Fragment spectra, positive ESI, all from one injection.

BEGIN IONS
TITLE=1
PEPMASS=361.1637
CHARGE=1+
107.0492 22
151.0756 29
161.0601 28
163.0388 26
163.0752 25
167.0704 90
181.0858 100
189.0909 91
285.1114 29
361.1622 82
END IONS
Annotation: Unassigned. RT = 3.5 min

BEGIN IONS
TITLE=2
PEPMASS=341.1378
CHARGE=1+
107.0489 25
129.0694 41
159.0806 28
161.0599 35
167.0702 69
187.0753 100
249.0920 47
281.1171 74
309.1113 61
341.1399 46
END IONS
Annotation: Ion formula C20H21O5+; adduct and structure open. (p = 0.98). RT = 3.5 min

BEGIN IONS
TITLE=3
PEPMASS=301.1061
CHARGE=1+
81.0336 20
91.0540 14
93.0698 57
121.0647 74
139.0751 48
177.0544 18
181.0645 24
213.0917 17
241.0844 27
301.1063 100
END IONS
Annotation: Fragment formulas: 181.0645 C13H9O+, 139.0751 C8H11O2+, 121.0647 C8H9O+, 93.0698 C7H9+. Ion formula C17H17O5+; adduct and structure open. (p = 1.00). RT = 3.6 min

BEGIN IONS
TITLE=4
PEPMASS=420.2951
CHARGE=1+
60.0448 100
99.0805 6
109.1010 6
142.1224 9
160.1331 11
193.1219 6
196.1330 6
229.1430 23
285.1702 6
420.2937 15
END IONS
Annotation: Fragment formulas: 229.1430 C12H21O4+, 160.1331 C8H18NO2+, 142.1224 C8H16NO+, 60.0448 C2H6NO+. Formula C21H41NO7 ([M+H]+), rings plus double bonds: 2. No structure assigned. RT = 3.6 min

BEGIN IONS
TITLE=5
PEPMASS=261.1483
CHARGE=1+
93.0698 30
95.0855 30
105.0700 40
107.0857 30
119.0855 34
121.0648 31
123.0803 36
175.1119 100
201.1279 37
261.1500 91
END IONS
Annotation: Ion formula C16H21O3+; adduct and structure open. (p = 0.99). RT = 3.7 min

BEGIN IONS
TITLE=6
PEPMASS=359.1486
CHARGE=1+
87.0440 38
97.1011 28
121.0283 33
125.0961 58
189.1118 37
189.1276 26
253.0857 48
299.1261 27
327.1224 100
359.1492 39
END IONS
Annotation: Peaks explained: 327.1224 C19H19O5+, 253.0857 C16H13O3+, 125.0961 C8H13O+, 87.0440 C4H7O2+. Ion formula probably C20H23O6+. (p = 0.88). RT = 3.8 min.
Possible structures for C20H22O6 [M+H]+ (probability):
- pinoresinol, COc1cc(C2OCC3C(c4ccc(O)c(OC)c4)OCC23)ccc1O, p=0.08
- Columbin, CC12CC(c3ccoc3)OC(=O)C1CCC1(C)C2C2C=CC1(O)C(=O)O2, p=0.05
- other, p=0.87

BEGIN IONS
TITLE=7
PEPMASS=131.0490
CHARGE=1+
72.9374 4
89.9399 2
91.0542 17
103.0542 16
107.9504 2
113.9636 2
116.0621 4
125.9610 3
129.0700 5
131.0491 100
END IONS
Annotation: Ion formula C9H7O+; adduct and structure open. Likely class: Cinnamic acids and derivatives. (p = 1.00). RT = 3.8 min.
Possible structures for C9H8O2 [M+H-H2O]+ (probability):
- Cinnamic acid, O=C(O)C=Cc1ccccc1, p=0.30
- other, p=0.70

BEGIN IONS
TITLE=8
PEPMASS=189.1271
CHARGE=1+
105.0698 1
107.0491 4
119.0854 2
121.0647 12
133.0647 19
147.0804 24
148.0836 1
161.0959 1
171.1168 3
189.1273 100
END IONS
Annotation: Main product ions: 147.0804 C10H11O+, 133.0647 C9H9O+, 121.0647 C8H9O+. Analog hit: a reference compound | Cc1ccc2c(c1)C1(C(C)C)CCC2(C)OO1 | [M+H-H2O]+ | delta -26.0157 | -C2H2. (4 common, 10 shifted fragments) That gives C13H17O+. The scaffold is a hypothesis. Possibly an in-source product of scan 6. RT = 3.8 min

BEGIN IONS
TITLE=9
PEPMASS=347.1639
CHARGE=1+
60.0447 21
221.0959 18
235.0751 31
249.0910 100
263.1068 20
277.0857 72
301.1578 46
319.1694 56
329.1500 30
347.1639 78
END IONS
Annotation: Ion formula probably C23H23O3+. (p = 0.63). RT = 3.8 min

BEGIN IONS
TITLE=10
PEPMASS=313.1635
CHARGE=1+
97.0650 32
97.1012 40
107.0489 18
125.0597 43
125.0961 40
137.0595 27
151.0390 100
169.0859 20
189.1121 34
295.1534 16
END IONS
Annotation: Ion formula C16H25O6+; adduct and structure open. (p = 0.98). RT = 3.9 min

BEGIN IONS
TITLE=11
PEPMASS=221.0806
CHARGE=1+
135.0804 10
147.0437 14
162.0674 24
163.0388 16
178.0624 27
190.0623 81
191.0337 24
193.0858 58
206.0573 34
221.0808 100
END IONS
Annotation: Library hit: 3,4,5-Trimethoxycinnamic acid; C12H14O5; [M+H-H2O]+; O(C)c1c(OC)cc(C=CC(=O)O)cc1OC. Compound class: Phenylpropanoids and polyketides > Cinnamic acids and derivatives. RT = 3.9 min

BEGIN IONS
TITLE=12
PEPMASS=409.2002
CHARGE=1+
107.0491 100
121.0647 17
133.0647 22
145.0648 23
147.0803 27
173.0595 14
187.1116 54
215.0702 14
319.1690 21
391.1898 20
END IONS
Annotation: Fragments: 187.1116 C13H15O+, 147.0803 C10H11O+, 107.0491 C7H7O+. Precursor ion composition C25H29O5+; no structure assigned. RT = 3.9 min

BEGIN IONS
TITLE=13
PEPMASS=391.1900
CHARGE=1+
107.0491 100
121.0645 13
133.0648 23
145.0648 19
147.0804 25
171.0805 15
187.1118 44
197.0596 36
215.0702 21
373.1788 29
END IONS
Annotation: Ion formula C25H27O4+; adduct and structure open. (p = 0.94) Possibly an in-source product of scan 12. RT = 3.9 min

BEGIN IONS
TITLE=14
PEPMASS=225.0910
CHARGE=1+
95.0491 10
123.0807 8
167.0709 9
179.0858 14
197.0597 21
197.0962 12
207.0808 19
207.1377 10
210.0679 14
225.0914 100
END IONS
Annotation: Peaks explained: 207.0808 C15H11O+, 197.0962 C14H13O+, 197.0597 C13H9O2+, 179.0858 C14H11+, 95.0491 C6H7O+. Ion formula C15H13O2+; adduct and structure open. (p = 1.00). RT = 4.0 min

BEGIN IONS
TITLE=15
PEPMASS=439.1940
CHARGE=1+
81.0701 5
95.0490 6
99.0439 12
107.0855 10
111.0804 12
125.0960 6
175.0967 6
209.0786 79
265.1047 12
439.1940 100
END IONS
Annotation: Ion C20H32NaO9+, likely [M+Na]+ of C20H32O9; structure open. (p = 0.90). RT = 4.0 min

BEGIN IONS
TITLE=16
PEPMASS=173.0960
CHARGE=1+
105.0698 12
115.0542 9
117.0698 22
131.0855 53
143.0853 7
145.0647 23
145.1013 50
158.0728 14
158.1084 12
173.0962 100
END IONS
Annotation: Ion formula C12H13O+; adduct and structure open. (p = 1.00). RT = 4.0 min

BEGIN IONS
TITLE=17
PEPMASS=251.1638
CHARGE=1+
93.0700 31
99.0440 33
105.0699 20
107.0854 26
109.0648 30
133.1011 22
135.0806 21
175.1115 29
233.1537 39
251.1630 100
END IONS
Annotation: Ion formula C15H23O3+; adduct and structure open. (p = 1.00). RT = 4.1 min

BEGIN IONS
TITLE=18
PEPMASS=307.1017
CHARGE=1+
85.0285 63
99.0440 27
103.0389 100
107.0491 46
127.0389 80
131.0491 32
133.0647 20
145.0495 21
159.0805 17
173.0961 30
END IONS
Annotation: Fragments: 127.0389 C6H7O3+, 103.0389 C4H7O3+, 85.0285 C4H5O2+. Ion formula C12H19O9+; adduct and structure open. (p = 0.97). RT = 4.1 min

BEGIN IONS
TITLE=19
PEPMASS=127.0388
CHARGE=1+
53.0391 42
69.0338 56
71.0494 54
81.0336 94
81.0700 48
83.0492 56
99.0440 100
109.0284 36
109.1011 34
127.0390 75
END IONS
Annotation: Main product ions: 99.0440 C5H7O2+, 83.0492 C5H7O+, 81.0336 C5H5O+, 69.0338 C4H5O+. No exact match. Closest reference: 2-(hydroxymethyl)benzoic acid, O=C(O)c1ccccc1CO ([M+H]+ 153.0546), shifted by -26.0157 (-C2H2). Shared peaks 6, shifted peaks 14. So [M+H]+ of C6H6O3. The scaffold is a hypothesis. Co-elutes with scan 18, which gives this ion as a fragment: possibly formed in the source. RT = 4.1 min

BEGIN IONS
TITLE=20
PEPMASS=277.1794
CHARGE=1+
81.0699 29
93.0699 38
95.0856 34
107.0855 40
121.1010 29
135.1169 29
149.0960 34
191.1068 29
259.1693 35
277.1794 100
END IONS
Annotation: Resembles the [M+H-H2O]+ spectrum of FA 18:3;O2 (m/z 293.2111); the precursor differs by -CH4. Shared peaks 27, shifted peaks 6. That gives C17H25O3+. The formula is firmer than the structure. RT = 4.1 min

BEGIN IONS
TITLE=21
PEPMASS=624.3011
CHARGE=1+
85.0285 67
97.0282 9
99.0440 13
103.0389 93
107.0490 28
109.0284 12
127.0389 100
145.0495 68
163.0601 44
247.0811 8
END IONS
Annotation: Fragment formulas: 127.0389 C6H7O3+, 103.0389 C4H7O3+. Ion C31H46NO12+, likely [M+NH4]+ of C31H42O12; structure open. Likely class: Saccharolipids. (p = 0.97). RT = 4.1 min.
Possible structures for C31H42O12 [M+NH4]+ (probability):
- CC(O)(CC(=O)O)CC(=O)OCC1OC(OC(CCCCc2ccc(O)cc2)CCc2ccc(O)cc2)C(O)C(O)C1O (in silico), p=0.15
- other, p=0.85

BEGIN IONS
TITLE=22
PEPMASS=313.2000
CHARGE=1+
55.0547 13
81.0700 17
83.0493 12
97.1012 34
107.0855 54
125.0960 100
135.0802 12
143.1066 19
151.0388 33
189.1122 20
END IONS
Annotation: Ion formula C17H29O5+; adduct and structure open. (p = 0.94). RT = 4.1 min

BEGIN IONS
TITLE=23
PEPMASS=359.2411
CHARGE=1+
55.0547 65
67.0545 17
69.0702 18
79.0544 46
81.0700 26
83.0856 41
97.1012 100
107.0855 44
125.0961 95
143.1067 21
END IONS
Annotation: Peaks explained: 125.0961 C8H13O+, 107.0855 C8H11+, 97.1012 C7H13+, 83.0856 C6H11+, 79.0544 C6H7+, 55.0547 C4H7+. Ion C19H35O6+; neutral C19H34O6, RDBE 3; structure open. RT = 4.2 min

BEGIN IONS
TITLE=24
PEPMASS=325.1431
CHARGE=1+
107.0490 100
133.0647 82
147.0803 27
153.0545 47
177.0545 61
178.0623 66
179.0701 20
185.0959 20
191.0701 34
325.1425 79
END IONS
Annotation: Ion formula C20H21O4+; adduct and structure open. (p = 0.99). RT = 4.2 min

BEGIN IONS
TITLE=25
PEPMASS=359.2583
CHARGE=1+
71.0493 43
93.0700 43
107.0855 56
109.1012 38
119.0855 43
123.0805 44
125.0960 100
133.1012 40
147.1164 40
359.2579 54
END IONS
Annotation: Main product ions: 125.0960 C8H13O+, 123.0805 C8H11O+, 119.0855 C9H11+, 107.0855 C8H11+, 93.0700 C7H9+, 71.0493 C4H7O+. Ion formula probably C23H35O3+. (p = 0.78). RT = 4.3 min

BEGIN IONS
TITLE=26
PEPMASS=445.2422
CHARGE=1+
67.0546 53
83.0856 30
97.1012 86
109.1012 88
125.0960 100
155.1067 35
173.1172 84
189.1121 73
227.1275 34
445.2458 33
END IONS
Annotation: Fragment formulas: 125.0960 C8H13O+, 109.1012 C8H13+. Ion C22H37O9+, likely [M+H]+ of C22H36O9; structure open. (p = 0.73). RT = 4.3 min

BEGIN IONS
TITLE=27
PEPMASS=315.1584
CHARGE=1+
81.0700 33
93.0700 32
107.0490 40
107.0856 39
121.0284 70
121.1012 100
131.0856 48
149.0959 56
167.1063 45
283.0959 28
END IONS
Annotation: Ion formula C19H23O4+; adduct and structure open. (p = 0.96). RT = 4.3 min

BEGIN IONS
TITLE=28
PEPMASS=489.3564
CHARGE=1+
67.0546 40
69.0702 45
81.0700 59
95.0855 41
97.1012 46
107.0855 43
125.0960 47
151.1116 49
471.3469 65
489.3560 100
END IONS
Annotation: Ion formula C30H49O5+; adduct and structure open. (p = 0.99). RT = 4.4 min

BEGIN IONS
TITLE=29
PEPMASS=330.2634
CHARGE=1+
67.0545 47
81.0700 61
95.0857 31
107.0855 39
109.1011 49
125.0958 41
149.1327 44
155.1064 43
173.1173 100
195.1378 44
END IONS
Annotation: Ion formula C18H36NO4+; adduct and structure open. (p = 1.00). RT = 4.4 min

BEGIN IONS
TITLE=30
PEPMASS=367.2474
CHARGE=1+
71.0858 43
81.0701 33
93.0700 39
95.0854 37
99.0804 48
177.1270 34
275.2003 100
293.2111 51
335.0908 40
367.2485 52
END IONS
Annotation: Ion formula C21H35O5+; adduct and structure open. (p = 1.00). RT = 4.5 min

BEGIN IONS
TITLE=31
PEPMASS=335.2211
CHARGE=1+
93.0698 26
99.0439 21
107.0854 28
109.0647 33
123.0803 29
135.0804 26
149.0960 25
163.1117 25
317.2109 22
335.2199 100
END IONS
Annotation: Main product ions: 123.0803 C8H11O+, 109.0647 C7H9O+. Ion formula C20H31O4+; adduct and structure open. (p = 1.00). RT = 4.5 min

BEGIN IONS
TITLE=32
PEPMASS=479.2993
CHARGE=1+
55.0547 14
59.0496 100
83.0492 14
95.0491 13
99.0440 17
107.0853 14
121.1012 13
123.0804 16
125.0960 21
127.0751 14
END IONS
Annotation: Fragment formulas: 125.0960 C8H13O+, 59.0496 C3H7O+. Ion formula C27H43O7+; adduct and structure open. (p = 0.93). RT = 4.5 min

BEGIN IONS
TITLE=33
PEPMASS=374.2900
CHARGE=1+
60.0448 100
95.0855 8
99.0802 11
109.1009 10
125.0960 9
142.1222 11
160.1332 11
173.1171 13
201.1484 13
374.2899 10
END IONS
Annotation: Ion formula C20H40NO5+; adduct and structure open. (p = 0.94). RT = 4.5 min

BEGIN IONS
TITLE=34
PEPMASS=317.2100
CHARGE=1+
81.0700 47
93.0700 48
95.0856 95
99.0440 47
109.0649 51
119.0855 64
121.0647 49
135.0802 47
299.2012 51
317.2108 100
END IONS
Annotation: Peaks explained: 299.2012 C20H27O2+, 121.0647 C8H9O+, 119.0855 C9H11+, 109.0649 C7H9O+, 95.0856 C7H11+, 93.0700 C7H9+. Ion C20H29O3+, likely [M+H]+ of C20H28O3; structure open. (p = 0.85). RT = 4.6 min.
Possible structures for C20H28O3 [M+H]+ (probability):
- hydroxyretinoate, CC(C=CC1=C(C)C(O)CCC1(C)C)=CC=CC(C)=CC(=O)O, p=0.26
- CC(C=C=C1C(C)(C)CC(O)CC1(C)O)=CC=CC(C)=CC=O, p=0.14
- Cafestol, CC12CCc3occc3C1CCC13CC(CCC12)C(O)(CO)C3, p=0.07
- other, p=0.53

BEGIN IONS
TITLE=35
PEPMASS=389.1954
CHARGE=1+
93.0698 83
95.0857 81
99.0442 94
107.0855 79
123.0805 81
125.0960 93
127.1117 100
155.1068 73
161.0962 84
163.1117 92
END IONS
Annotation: Fragment formulas: 127.1117 C8H15O+, 125.0960 C8H13O+, 99.0442 C5H7O2+. Ion formula C22H29O6+; adduct and structure open. (p = 1.00). RT = 4.6 min

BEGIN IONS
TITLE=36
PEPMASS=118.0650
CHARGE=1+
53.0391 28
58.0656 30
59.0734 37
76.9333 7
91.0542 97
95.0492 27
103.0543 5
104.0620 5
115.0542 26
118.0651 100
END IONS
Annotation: Peaks explained: 91.0542 C7H7+, 53.0391 C4H5+. Ion formula C8H8N+; adduct and structure open. (p = 1.00). RT = 4.7 min

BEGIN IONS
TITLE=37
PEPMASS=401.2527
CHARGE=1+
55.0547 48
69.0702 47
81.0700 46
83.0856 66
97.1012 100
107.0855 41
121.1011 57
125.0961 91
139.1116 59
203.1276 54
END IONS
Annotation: Ion C21H37O7+, likely [M+H]+ of C21H36O7; structure open. (p = 0.77). RT = 4.7 min.
Possible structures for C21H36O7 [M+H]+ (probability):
- Bonactin, CCC(O)CC1CCC(C(C)C(=O)OC(C)CC2CCC(C(C)C(=O)O)O2)O1, p=0.10
- other, p=0.90

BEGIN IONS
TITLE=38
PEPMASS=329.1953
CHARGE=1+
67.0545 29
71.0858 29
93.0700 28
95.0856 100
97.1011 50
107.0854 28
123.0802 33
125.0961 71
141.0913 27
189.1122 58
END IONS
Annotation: Fragment formulas: 189.1122 C9H17O4+, 125.0961 C8H13O+, 97.1011 C7H13+, 95.0856 C7H11+. Ion formula C17H29O6+; adduct and structure open. (p = 0.97). RT = 4.7 min

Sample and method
Organism: Homo sapiens
Mass spectrometer: Q Exactive
Study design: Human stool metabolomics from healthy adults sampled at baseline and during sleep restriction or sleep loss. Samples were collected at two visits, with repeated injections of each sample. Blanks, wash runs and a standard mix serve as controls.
This injection: treatment: sleep restriction/sleep loss; time: visit 2; extract: ethanol-water (9:1); method: C18 reverse phase, positive mode, Q Exactive; material: stool
Title: ONR Primary - Stool
MassIVE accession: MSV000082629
